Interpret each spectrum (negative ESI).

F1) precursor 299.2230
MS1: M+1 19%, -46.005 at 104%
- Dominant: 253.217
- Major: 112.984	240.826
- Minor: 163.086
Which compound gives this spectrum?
The ion is C17H31O4-. Confidence 1.00. Eluted at 5.3 min. Collision energy 21.5.
Peak assignments: 253.217 = C16H29O2- (CH2O2 lost)

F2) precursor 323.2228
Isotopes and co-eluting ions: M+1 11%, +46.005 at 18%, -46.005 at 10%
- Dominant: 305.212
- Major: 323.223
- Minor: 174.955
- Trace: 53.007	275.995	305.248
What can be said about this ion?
The ion is C19H31O4-. Confidence 0.98. Eluted at 5.2 min. Collision energy 21.5.
Peak assignments: 323.223 = precursor; 305.212 = C19H29O3- (H2O lost)

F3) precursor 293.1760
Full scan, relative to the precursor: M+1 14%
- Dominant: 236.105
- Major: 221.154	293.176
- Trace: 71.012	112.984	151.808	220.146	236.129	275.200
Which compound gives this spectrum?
C17H25O4-; most likely C17H26O4 as [M-H]-. No structure assigned. Confidence 0.99. Eluted at 5.4 min. Collision energy 21.5.
Chance of each structure for C17H26O4 [M-H]-: 0.37 CC(C)(C)C1=CC(O)(CCC(=O)O)C=C(C(C)(C)C)C1=O; 0.04 CCOC(=O)C1=CC(O)(C(C)(C)C)C(=O)C(C(C)(C)C)=C1; 0.04 (3,5-ditert-butyl-4-hydroxyphenyl) 3-hydroxypropanoate, CC(C)(C)c1cc(OC(=O)CCO)cc(C(C)(C)C)c1O; 0.55 none of these
Peak assignments: 293.176 = precursor; 236.105 = C13H16O4-•; 221.154 = C14H21O2- (C3H4O2 lost)

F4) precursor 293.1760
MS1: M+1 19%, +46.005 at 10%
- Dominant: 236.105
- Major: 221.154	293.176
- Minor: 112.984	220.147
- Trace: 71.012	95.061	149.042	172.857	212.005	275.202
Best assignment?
C17H25O4-; most likely C17H26O4 as [M-H]-. No structure assigned. Confidence 0.98. Eluted at 5.3 min. Collision energy 21.5.
Chance of each structure for C17H26O4 [M-H]-: 0.37 CC(C)(C)C1=CC(O)(CCC(=O)O)C=C(C(C)(C)C)C1=O; 0.04 CCOC(=O)C1=CC(O)(C(C)(C)C)C(=O)C(C(C)(C)C)=C1; 0.04 (3,5-ditert-butyl-4-hydroxyphenyl) 3-hydroxypropanoate, CC(C)(C)c1cc(OC(=O)CCO)cc(C(C)(C)C)c1O; 0.55 none of these
Peak assignments: 293.176 = precursor; 236.105 = C13H16O4-•; 221.154 = C14H21O2- (C3H4O2 lost); 220.147 = C14H20O2-•

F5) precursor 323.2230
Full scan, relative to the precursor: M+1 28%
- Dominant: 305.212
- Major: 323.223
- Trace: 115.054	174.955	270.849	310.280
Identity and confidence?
The ion is C19H31O4-. Confidence 0.97. Eluted at 5.4 min. Collision energy 21.5.
Peak assignments: 323.223 = precursor; 305.212 = C19H29O3- (H2O lost)

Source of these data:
Organism or sample type: Solanum lycopersicum
MS platform: Thermo Q Exactive Plus Orbitrap
Extract: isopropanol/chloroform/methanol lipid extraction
Treatment: control (no waterlogging)
Material: roots
Method: C30 reversed phase, negative mode
Strain: Moneymaker
Sample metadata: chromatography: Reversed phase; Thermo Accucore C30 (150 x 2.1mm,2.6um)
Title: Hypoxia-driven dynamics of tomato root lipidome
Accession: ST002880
